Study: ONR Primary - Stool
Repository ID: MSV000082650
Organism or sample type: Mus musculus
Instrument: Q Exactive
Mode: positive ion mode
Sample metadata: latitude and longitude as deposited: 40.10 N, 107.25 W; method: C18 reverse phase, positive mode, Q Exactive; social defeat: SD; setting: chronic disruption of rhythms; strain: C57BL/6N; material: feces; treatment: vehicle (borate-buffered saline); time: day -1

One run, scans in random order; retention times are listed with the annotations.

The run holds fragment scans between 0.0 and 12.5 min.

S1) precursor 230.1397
**Major (over 40%)** 230.140 [precursor]
**Moderate (10 to 40%)** 148.087 [C8H10N3+ (C4H6N2 lost)],189.114 [C10H13N4+ (C2H3N lost)]
**Minor (up to 10%)** 124.087 [C6H10N3+],107.060 [C6H7N2+],172.087 [C10H10N3+ (C2H6N2 lost)],149.071,213.114 [C12H13N4+ (NH3 lost)],82.065,190.097,149.082
Identity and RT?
The ion is C12H16N5+. Likely class: Diazines. Retention time: 708 s.

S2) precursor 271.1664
**Major (over 40%)** 271.166 [precursor],230.141 [C12H16N5+ (C2H3N lost)]
**Moderate (10 to 40%)** 124.087 [C6H10N3+],148.087 [C8H10N3+],189.114 [C10H13N4+ (C4H6N2 lost)]
**Minor (up to 10%)** 254.142,240.232,78.013,61.066
What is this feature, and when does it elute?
Best ion formula, uncertain: C14H19N6+. Retention time: 710 s.

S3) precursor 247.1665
**Major (over 40%)** 124.087 [C6H10N3+]
**Moderate (10 to 40%)** 225.042,229.196
**Minor (up to 10%)** 111.847,165.112,64.065
Identity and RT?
The ion is C12H19N6+. This ion alone may not settle the call. Retention time: 496 s.

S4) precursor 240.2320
**Major (over 40%)** 240.233 [precursor],69.070 [C5H9+]
**Moderate (10 to 40%)** 198.222 [C13H28N+ (C2H2O lost)],60.045 [C2H6NO+],83.086 [C6H11+],55.055 [C4H7+],97.101 [C7H13+]
**Minor (up to 10%)** 57.070 [C4H9+],80.948,111.117 [C8H15+],117.014,219.265,86.075,81.924
Annotation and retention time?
The ion is C15H30NO+. Retention time: 711 s.

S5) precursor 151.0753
**Major (over 40%)** 151.076 [precursor]
**Moderate (10 to 40%)** 123.080 [C8H11O+ (CO lost)],95.086 [C7H11+ (C2O2 lost)]
**Minor (up to 10%)** 67.055 [C5H7+ (C4H4O2 lost)],105.070 [C8H9+ (CH2O2 lost)],91.912,134.072
Annotation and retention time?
The ion is C9H11O2+. Retention time: 510 s.

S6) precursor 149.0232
**Major (over 40%)** 149.023 [precursor]
**Moderate (10 to 40%)** 121.028 [C7H5O2+ (CO lost)]
**Minor (up to 10%)** 144.900,89.958,82.966,61.063
Identity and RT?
The ion is C8H5O3+. Retention time: 515 s.

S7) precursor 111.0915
**Major (over 40%)** 111.092 [precursor]
**Moderate (10 to 40%)** 70.065 [C4H8N+ (C2H3N lost)]
**Minor (up to 10%)** 69.045 [C3H5N2+ (C3H6 lost)],83.061 [C4H7N2+ (C2H4 lost)],88.004,93.045,71.049,94.065,97.010
What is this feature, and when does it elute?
The ion is C6H11N2+. Retention time: 709 s.

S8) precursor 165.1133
**Major (over 40%)** 165.114 [precursor],148.087 [C8H10N3+ (NH3 lost)],83.061 [C4H7N2+ (C4H6N2 lost)]
**Moderate (10 to 40%)** 124.087 [C6H10N3+ (C2H3N lost)],107.060 [C6H7N2+ (C2H6N2 lost)]
**Minor (up to 10%)** 125.082 [C5H9N4+ (C3H4 lost)],66.034 [C4H4N+ (C4H9N3 lost)],142.967,123.092 [C7H11N2+ (CH2N2 lost)],59.061 [C2H7N2+],125.071,147.092,115.964,149.082,149.091
Annotation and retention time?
The ion is C8H13N4+. Retention time: 708 s.

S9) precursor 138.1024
**Major (over 40%)** 138.102 [precursor]
**Minor (up to 10%)** 97.076 [C5H9N2+ (C2H3N lost)],121.076 [C7H9N2+ (NH3 lost)],72.937,56.050 [C3H6N+ (C4H6N2 lost)],132.959,113.964,57.045 [C2H5N2+ (C5H7N lost)],90.948,96.081 [C6H10N+ (CH2N2 lost)],96.937,80.050 [C5H6N+ (C2H6N2 lost)],98.060,114.948,67.935,110.071 [C5H8N3+ (C2H4 lost)],83.930,98.096 [C6H12N+ (CN2 lost)],116.972,102.948,55.055 [C4H7+ (C3H5N3 lost)],122.071 [C6H8N3+ (CH4 lost)],83.061 [C4H7N2+ (C3H5N lost)],95.060 [C5H7N2+ (C2H5N lost)],98.072 [C4H8N3+ (C3H4 lost)],131.974,94.065 [C6H8N+ (CH4N2 lost)]
Annotation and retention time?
The ion is C7H12N3+. Retention time: 708 s.

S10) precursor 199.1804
**Major (over 40%)** 74.097 [C4H12N+]
**Moderate (10 to 40%)** 100.076 [C5H10NO+ (C6H13N lost)],199.181 [precursor]
**Minor (up to 10%)** 117.960,117.122
Identity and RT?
C11H23N2O+; most likely C11H22N2O as [M+H]+. No structure assigned. Likely class: Organic carbonic acids and derivatives. Retention time: 531 s.
Possible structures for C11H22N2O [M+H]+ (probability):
  3-cyclohexyl-1,1-diethylurea, CCN(CC)C(=O)NC1CCCCC1, p=42%
  something else, p=58%

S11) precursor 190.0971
**Major (over 40%)** 190.096 [precursor]
**Moderate (10 to 40%)** 148.087 [C8H10N3+ (C2H2O lost)],107.060 [C6H7N2+ (C4H5NO lost)],172.087 [C10H10N3+ (H2O lost)]
**Minor (up to 10%)** 149.082,149.071 [C8H9N2O+ (C2H3N lost)],108.056 [C5H6N3+ (C5H6O lost)],162.102 [C9H12N3+ (CO lost)],119.125,125.070 [C6H9N2O+ (C4H3N lost)],108.044 [C6H6NO+ (C4H6N2 lost)],165.205,141.844,149.023
What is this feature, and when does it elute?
C10H12N3O+; most likely C10H11N3O as [M+H]+. No structure assigned. Retention time: 706 s.
Possible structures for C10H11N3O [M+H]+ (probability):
  Cc1cc(C)n2c(=O)cc(C)nc2n1 (in silico), p=10%
  something else, p=90%

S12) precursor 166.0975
**Major (over 40%)** 166.098 [precursor],84.045 [C4H6NO+ (C4H6N2 lost)]
**Moderate (10 to 40%)** 124.087 [C6H10N3+ (C2H2O lost)],125.082,115.964,148.087 [C8H10N3+ (H2O lost)],125.071 [C6H9N2O+ (C2H3N lost)]
**Minor (up to 10%)** 83.061 [C4H7N2+ (C4H5NO lost)],142.966,78.932
Which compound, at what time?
The ion is C8H12N3O+. Retention time: 702 s.

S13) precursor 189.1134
**Major (over 40%)** 189.114 [precursor],148.087 [C8H10N3+ (C2H3N lost)]
**Moderate (10 to 40%)** 107.060 [C6H7N2+ (C4H6N2 lost)],172.087 [C10H10N3+ (NH3 lost)]
**Minor (up to 10%)** 149.071,66.034,149.082,86.883,91.911,118.883,139.161,89.911,52.989
Which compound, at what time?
The ion is C10H13N4+. Possibly formed in the source. Retention time: 710 s.

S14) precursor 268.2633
**Major (over 40%)** 268.264 [precursor],226.253 [C15H32N+ (C2H2O lost)]
**Moderate (10 to 40%)** 69.070 [C5H9+],83.086 [C6H11+],60.045 [C2H6NO+],57.070 [C4H9+]
**Minor (up to 10%)** 97.101 [C7H13+],71.086 [C5H11+],55.055 [C4H7+],111.117 [C8H15+],85.101 [C6H13+],80.948,134.944,181.980,103.075
Identity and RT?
Best ion formula, uncertain: C17H34NO+. Retention time: 711 s.
